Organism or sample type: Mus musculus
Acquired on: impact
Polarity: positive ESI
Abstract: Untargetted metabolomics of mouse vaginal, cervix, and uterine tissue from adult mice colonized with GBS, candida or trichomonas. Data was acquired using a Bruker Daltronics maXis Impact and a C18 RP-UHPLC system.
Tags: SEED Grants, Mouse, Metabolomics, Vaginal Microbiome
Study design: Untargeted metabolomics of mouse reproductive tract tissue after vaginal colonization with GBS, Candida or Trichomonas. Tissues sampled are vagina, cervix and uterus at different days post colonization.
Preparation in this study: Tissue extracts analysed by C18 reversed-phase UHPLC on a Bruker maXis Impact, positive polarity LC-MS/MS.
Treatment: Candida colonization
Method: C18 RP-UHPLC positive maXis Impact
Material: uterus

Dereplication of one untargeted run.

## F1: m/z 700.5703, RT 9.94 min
146.979 | 11 / 184.073 | 23 / 226.951 | 13 / 252.267 | 11 / 264.269 | 100 "C18H34N+" / 265.270 | 23 / 282.280 | 18 "C18H36NO+" / 311.294 | 31 "C20H39O2+" / 312.294 | 18 / 495.436 | 7 / 502.486 | 7 "C30H64NO4+ loss of C10H14O4" / 520.510 | 18 "C34H66NO2+ loss of C6H12O6" / 521.507 | 7 "C38H65+ loss of C2H13NO8" / 641.426 | 6 / 682.560 | 12 "C40H76NO7+ loss of H2O" / 697.491 | 25 / 697.661 | 7 / 698.505 | 14
Result: hexosylceramide; HexCer 18:1;O2/16:0; C40H77NO8; [M+H]+.

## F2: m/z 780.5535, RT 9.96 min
86.096 | 12 "C5H12N+" / 146.982 | 100 "C2H5NaO4P+" / 164.993 | 5 "C2H7NaO5P+" / 184.074 | 92 / 185.076 | 4 / 575.503 | 19 / 576.506 | 8 / 577.517 | 10 "C35H70NaO4+" / 578.527 | 4 / 597.487 | 43 / 598.491 | 18 / 599.500 | 16 "C37H68NaO4+ loss of C5H12NO4P" / 600.505 | 6 / 721.479 | 38 "C39H71NaO8P+ loss of C3H9N" / 722.482 | 16 / 723.493 | 20 "C39H73NaO8P+ loss of C3H7N" / 724.498 | 6 / 780.553 | 64 "C42H80NNaO8P+ (precursor)"
Result: Ion formula C42H80NNaO8P+; adduct and structure open. Likely class: Glycerophospholipids.

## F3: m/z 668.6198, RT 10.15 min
158.965 | 4 / 226.953 | 9 / 283.264 | 100 "C18H35O2+" / 284.267 | 17 / 311.295 | 92 "C20H39O2+" / 312.298 | 23 / 313.299 | 2 / 666.435 | 2 / 666.637 | 3 / 668.623 | 37 "C41H82NO5+ (precursor)"
Result: Ion formula probably C41H82NO5+.

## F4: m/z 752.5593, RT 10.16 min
146.982 | 38 / 184.074 | 100 / 203.179 | 9 "C15H23+" / 269.230 | 11 / 307.300 | 18 "C21H39O+" / 361.276 | 81 "C23H37O3+" / 362.277 | 30 / 364.269 | 9 / 389.306 | 30 "C25H41O3+" / 390.305 | 16 / 392.294 | 19 / 393.296 | 8 / 570.528 | 20 "C38H68NO2+ loss of C5H11O5P" / 573.486 | 10 "C37H65O4+ loss of C6H14NO3P" / 611.539 | 14 "C41H71O3+ loss of C2H8NO4P" / 694.514 | 16 / 695.461 | 8 / 697.472 | 13
Result: Ion formula C43H79NO7P+; adduct and structure open. Likely class: Glycerophospholipids.

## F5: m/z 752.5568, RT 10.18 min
121.104 | 8 / 129.055 | 7 "C6H9O3+" / 146.981 | 18 / 184.074 | 72 / 203.178 | 9 / 226.949 | 9 / 307.298 | 9 / 361.275 | 100 "C23H37O3+" / 362.277 | 25 / 389.307 | 36 "C25H41O3+" / 390.309 | 10 / 392.290 | 20 / 551.498 | 10 / 570.516 | 6 / 571.529 | 7 / 611.539 | 12 "C41H71O3+ loss of C2H8NO4P" / 694.516 | 7 "C40H73NO6P+ loss of C3H6O" / 697.494 | 7
Result: Ion formula C43H79NO7P+; adduct and structure open. Likely class: Glycerophospholipids.

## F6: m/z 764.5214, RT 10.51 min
124.999 | 6 / 164.009 | 9 / 184.074 | 80 / 185.076 | 9 / 330.289 | 5 / 354.284 | 6 / 603.525 | 6 / 623.408 | 5 "C35H60O7P+ loss of C8H15NO" / 623.506 | 100 "C41H67O4+ loss of C2H8NO4P" / 624.509 | 49 / 625.512 | 37 / 626.518 | 10 / 627.534 | 13 "C41H71O4+ loss of C2H4NO4P" / 723.501 | 6 "C41H72O8P+ loss of C2H3N" / 764.526 | 9 "C43H75NO8P+ (precursor)"
Result: Ion formula C43H75NO8P+; adduct and structure open. Likely class: Glycerophospholipids.

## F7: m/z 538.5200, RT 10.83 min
129.989 | 3 / 252.269 | 12 "C17H34N+" / 253.273 | 2 / 264.269 | 100 "C18H34N+" / 265.273 | 21 / 282.280 | 17 "C18H36NO+" / 283.284 | 3 / 520.507 | 4
Result: Lipid: Cer 18:1;O2/16:0 (C34H67NO3, [M+H]+). Double-bond positions are not determined.

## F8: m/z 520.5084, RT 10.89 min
129.988 | 3 / 158.964 | 4 / 252.271 | 12 / 264.269 | 100 "C18H34N+" / 265.272 | 19 / 270.319 | 3 / 282.279 | 12 "C18H36NO+" / 502.503 | 3 / 517.363 | 5 / 518.562 | 6
Result: Head-group and chain ions give ceramide: Cer 18:1;O2/16:0, C34H67NO3, [M+H-H2O]+.

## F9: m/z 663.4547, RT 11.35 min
158.965 | 5 / 226.949 | 6 / 363.173 | 3 / 383.139 | 7 / 384.142 | 3 / 439.205 | 33 "C26H32O4P+" / 440.208 | 9 / 495.267 | 100 "C30H40O4P+ loss of C12H24" / 496.269 | 27 / 497.272 | 6 / 551.329 | 70 "C34H48O4P+ loss of C8H16" / 552.333 | 30 / 553.333 | 4 / 607.393 | 45 "C38H56O4P+ loss of C4H8" / 608.391 | 18 / 609.393 | 3 / 663.454 | 17
Result: Tris(2,4-di-tert-butylphenyl)phosphate, C42H63O4P, [M+H]+, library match (level 2). SMILES P(=O)(Oc1ccc(C(C)(C)C)cc1C(C)(C)C)(Oc1ccc(C(C)(C)C)cc1C(C)(C)C)Oc1ccc(C(C)(C)C)cc1C(C)(C)C. Belongs to Organic acids and derivatives / Organic phosphoric acids and derivatives.

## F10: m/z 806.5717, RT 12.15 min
86.097 | 7 "C5H12N+" / 146.982 | 65 / 184.074 | 100 / 226.951 | 8 / 601.517 | 11 / 603.535 | 12 "C39H71O4+" / 621.486 | 6 "C34H70O7P+ loss of C12H11NO" / 623.501 | 24 "C34H72O7P+ loss of C12H9NO" / 624.508 | 11 / 625.514 | 23 / 626.519 | 8 / 627.536 | 7 "C41H71O4+ loss of C5H10NO4P" / 747.493 | 23 / 748.501 | 11 / 749.512 | 25 "C43H74O8P+ loss of C3H7N" / 750.512 | 7 "C42H73NO8P+ loss of C4H8" / 803.548 | 7 / 806.569 | 49 "C46H81NO8P+ (precursor)"
Result: C46H81NO8P+; most likely C46H80NO8P as [M+H]+. No structure assigned. Likely class: Glycerophospholipids.
